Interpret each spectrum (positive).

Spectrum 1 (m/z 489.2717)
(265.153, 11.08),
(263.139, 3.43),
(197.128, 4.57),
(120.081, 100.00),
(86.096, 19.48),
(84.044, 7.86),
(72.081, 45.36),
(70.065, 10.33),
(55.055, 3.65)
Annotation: Ion formula C25H37N4O6+; adduct and structure open. Likely class: Polypeptides. Confidence 0.97. It comes off at 302 s.
Annotated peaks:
- 197.128: C10H17N2O2+
- 120.081: C8H10N+
- 86.096: C5H12N+
- 84.044: C4H6NO+
- 72.081: C4H10N+
- 70.065: C4H8N+

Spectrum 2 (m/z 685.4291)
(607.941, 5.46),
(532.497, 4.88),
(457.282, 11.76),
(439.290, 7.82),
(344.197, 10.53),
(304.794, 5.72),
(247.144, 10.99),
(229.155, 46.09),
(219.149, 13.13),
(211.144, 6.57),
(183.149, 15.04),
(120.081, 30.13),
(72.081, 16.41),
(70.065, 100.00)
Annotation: C36H57N6O7+; most likely C36H56N6O7 as [M+H]+. No structure assigned. Confidence 0.99. It comes off at 305 s.
Annotated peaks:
- 457.282: C25H37N4O4+
- 439.290: C22H39N4O5+
- 344.197: C19H26N3O3+
- 247.144: C14H19N2O2+
- 229.155: C11H21N2O3+
- 219.149: C13H19N2O+
- 211.144: C11H19N2O2+
- 183.149: C10H19N2O+
- 120.081: C8H10N+
- 72.081: C4H10N+
- 70.065: C4H8N+

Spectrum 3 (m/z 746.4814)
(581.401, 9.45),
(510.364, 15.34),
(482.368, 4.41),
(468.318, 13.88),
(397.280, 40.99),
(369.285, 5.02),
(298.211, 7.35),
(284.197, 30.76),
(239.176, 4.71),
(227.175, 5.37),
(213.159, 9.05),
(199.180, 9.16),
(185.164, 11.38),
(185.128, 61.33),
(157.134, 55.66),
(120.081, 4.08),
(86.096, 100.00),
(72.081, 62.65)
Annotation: C38H64N7O8+; most likely C38H63N7O8 as [M+H]+. No structure assigned. Likely class: Polypeptides. Confidence 0.96. It comes off at 310 s.
Annotated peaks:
- 581.401: C29H53N6O6+ (C9H11NO2 lost)
- 510.364: C26H48N5O5+
- 468.318: C23H42N5O5+
- 369.285: C19H37N4O3+
- 298.211: C15H28N3O3+
- 284.197: C14H26N3O3+
- 239.176: C13H23N2O2+
- 227.175: C12H23N2O2+
- 213.159: C11H21N2O2+
- 199.180: C11H23N2O+
- 185.164: C10H21N2O+
- 185.128: C9H17N2O2+
- 157.134: C8H17N2O+
- 120.081: C8H10N+
- 86.096: C5H12N+
- 72.081: C4H10N+

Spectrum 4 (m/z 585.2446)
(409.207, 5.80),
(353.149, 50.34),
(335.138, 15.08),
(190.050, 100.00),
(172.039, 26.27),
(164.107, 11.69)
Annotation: Unassigned. It comes off at 329 s.

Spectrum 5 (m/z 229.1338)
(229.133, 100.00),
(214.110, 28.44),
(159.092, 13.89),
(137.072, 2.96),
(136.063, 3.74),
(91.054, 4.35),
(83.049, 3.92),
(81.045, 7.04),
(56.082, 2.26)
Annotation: C14H17N2O+; most likely C14H16N2O as [M+H]+. No structure assigned. Confidence 0.96. It comes off at 338 s.
Ranked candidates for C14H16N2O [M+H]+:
- 19% Aureusimine B, CC(C)c1ncc(Cc2ccccc2)[nH]c1=O
- 81% none of these
Annotated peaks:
- 229.133: precursor
- 214.110: C13H14N2O+•
- 159.092: C10H11N2+ (C4H6O lost)
- 137.072: C7H9N2O+ (C7H8 lost)
- 136.063: C7H8N2O+•
- 91.054: C7H7+ (C7H10N2O lost)
- 83.049: C5H7O+ (C9H10N2 lost)
- 81.045: C4H5N2+ (C10H12O lost)

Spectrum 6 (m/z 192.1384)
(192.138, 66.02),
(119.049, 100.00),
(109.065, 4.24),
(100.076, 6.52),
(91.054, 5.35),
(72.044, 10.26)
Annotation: Level 2: DEET | C12H17NO | [M+H]+ | c1ccc(C(=O)N(CC)CC)cc1C. It comes off at 350 s.
Annotated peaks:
- 192.138: precursor
- 119.049: C8H7O+ (piece *C(=O)c1cccc(C)c1)
- 109.065: C7H9O+ (C5H9N lost)
- 100.076: C5H10NO+ (piece *C(=O)N(CC)CC)
- 91.054: C7H7+ (piece *c1cccc(C)c1)
- 72.044: C3H6NO+ (C9H12 lost)

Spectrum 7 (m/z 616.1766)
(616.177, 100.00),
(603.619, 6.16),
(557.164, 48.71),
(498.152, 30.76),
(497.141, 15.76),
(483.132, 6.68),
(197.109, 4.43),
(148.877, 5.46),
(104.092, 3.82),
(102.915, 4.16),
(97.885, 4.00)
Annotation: No annotation. It comes off at 365 s.

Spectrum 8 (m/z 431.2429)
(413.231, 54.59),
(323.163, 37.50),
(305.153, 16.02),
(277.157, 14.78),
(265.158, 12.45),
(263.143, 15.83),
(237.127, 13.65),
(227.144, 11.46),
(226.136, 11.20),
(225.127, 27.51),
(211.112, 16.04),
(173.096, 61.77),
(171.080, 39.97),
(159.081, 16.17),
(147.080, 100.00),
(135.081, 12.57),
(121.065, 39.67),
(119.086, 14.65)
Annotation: [M+H]+ of C25H34O6: Budesonide, CCCC1OC2CC3C4CCC5=CC(=O)C=CC5(C)C4C(O)CC3(C)C2(C(=O)CO)O1, or an isomer much like it. Confidence 0.91. It comes off at 368 s.
Ranked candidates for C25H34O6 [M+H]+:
- 32% Budesonide, CCCC1OC2CC3C4CCC5=CC(=O)C=CC5(C)C4C(O)CC3(C)C2(C(=O)CO)O1
- 11% CCCC1OCC2(O)C(=O)C3(C)CC(O)C4C(CCC5=CC(=O)C=CC54C)C3CC2O1
- 8% CCCC1OC2CC3C4CCC5=CC(=O)C=CC5(C)C4C(O)CC3(C)C(=O)C2(CO)O1
- 7% CCCC1OC2(CC3C4CCC5=CC(=O)C=CC5(C)C4C(O)CC3(C)C2C(=O)CO)O1
- 4% CC12C=CC(=O)C=C1CCC1C2C(O)CC2(C)C1CC1OCCCCOC12C(=O)CO
- 38% none of these
Annotated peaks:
- 413.231: C25H33O5+ (H2O lost)
- 265.158: C19H21O+ (C6H14O5 lost)
- 237.127: C17H17O+ (C8H18O5 lost)
- 227.144: C16H19O+
- 226.136: C16H18O+•
- 225.127: C16H17O+
- 211.112: C15H15O+
- 173.096: C12H13O+
- 171.080: C12H11O+
- 159.081: C11H11O+
- 147.080: C10H11O+
- 135.081: C9H11O+
- 121.065: C8H9O+
- 119.086: C9H11+

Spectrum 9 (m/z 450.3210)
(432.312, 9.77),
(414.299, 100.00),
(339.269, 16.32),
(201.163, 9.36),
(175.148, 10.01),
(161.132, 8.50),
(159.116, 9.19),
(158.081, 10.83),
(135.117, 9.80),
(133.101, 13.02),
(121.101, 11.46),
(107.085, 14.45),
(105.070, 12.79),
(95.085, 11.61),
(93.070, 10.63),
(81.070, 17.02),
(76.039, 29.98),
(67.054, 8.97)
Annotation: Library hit: Glycoursodeoxycholic acid; C26H43NO5; [M+H]+; CC(CCC(=O)NCC(=O)O)C1CCC2C3C(O)CC4CC(O)CCC4(C)C3CCC12C. The spectrum does not separate it from glycodeoxycholic acid (CC(CCC(=O)NCC(=O)O)C1CCC2C3CCC4CC(O)CCC4(C)C3CC(O)C12C). It comes off at 372 s.
Annotated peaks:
- 432.312: C26H42NO4+ (H2O lost)
- 414.299: C26H40NO3+ (2 H2O lost)
- 339.269: C24H35O+ (C2H9NO4 lost)
- 201.163: C15H21+
- 175.148: C13H19+
- 161.132: C12H17+
- 159.116: C12H15+
- 158.081: C7H12NO3+
- 135.117: C10H15+
- 133.101: C10H13+
- 121.101: C9H13+
- 107.085: C8H11+
- 105.070: C8H9+
- 95.085: C7H11+
- 93.070: C7H9+
- 81.070: C6H9+
- 76.039: C2H6NO2+
- 67.054: C5H7+

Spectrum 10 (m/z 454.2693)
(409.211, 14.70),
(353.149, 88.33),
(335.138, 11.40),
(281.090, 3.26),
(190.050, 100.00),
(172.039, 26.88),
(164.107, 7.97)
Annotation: Unassigned. It comes off at 374 s.

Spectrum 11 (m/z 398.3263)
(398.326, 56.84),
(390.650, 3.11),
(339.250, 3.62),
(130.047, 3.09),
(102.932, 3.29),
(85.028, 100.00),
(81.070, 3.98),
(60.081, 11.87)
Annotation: Ion formula C23H44NO4+; adduct and structure open. Confidence 1.00. It comes off at 409 s.
Annotated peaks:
- 398.326: precursor
- 85.028: C4H5O2+
- 60.081: C3H10N+

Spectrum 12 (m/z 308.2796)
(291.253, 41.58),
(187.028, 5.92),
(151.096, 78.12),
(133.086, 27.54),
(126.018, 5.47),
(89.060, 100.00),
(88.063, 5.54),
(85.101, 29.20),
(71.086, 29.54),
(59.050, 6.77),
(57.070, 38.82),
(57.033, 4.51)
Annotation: C16H38NO4+; most likely C16H34O4 as [M+NH4]+. No structure assigned. Confidence 0.96. It comes off at 454 s.
Ranked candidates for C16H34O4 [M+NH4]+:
- 49% 2-[2-(2-decoxyethoxy)ethoxy]ethanol, CCCCCCCCCCOCCOCCOCCO
- 14% 2-[2-[2-(8-methylnonoxy)ethoxy]ethoxy]ethanol, CC(C)CCCCCCCOCCOCCOCCO
- 6% 2-[2-[2-(3-methylnonoxy)ethoxy]ethoxy]ethanol, CCCCCCC(C)CCOCCOCCOCCO
- 4% 2-[2-[2-(7-methylnonoxy)ethoxy]ethoxy]ethanol, CCC(C)CCCCCCOCCOCCOCCO
- 27% none of these
Annotated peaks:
- 291.253: C16H35O4+ (NH3 lost)
- 151.096: C6H15O4+ (C10H23N lost)
- 85.101: C6H13+
- 71.086: C5H11+
- 59.050: C3H7O+
- 57.070: C4H9+
- 57.033: C3H5O+

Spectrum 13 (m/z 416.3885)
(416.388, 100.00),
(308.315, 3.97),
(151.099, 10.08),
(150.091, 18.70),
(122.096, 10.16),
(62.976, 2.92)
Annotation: Ion formula C28H50NO+; adduct and structure open. Confidence 0.96. It comes off at 474 s.
Ranked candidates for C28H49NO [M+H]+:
- 23% Cc1c(N)cc2c(c1C)OC(C)(CCCC(C)CCCC(C)CCCC(C)C)CC2
- 8% Cc1cc(N)c(C)c2c1OC(C)(CCCC(C)CCCC(C)CCCC(C)C)CC2
- 6% Cc1cc2c(c(C)c1O)CCC(C)(CCCC(C)CCCC(C)CCCC(C)C)N2
- 63% none of these
Annotated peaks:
- 416.388: precursor
- 151.099: C9H13NO+•
- 150.091: C9H12NO+
- 122.096: C8H12N+

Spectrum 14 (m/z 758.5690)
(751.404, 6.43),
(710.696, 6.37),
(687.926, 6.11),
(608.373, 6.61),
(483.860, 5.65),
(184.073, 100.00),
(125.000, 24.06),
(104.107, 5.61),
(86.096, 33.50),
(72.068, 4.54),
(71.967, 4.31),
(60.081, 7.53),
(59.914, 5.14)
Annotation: Lipid: PC 34:2 (C42H80NO8P, [M+H]+). It comes off at 478 s.
Annotated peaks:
- 184.073: C5H15NO4P+
- 125.000: C2H6O4P+
- 104.107: C5H14NO+
- 86.096: C5H12N+
- 60.081: C3H10N+

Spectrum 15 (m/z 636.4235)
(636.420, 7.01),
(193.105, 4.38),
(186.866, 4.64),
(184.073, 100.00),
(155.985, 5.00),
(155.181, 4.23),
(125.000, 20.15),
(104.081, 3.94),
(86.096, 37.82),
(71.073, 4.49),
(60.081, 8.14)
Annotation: Ion formula C32H63NO9P+; adduct and structure open. Confidence 0.99. It comes off at 495 s.
Annotated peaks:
- 636.420: precursor
- 184.073: C5H15NO4P+
- 155.985: C5H3NO3P+
- 125.000: C2H6O4P+
- 86.096: C5H12N+
- 60.081: C3H10N+

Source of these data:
Sample origin: Homo sapiens
Mass spectrometer: Q Exactive
This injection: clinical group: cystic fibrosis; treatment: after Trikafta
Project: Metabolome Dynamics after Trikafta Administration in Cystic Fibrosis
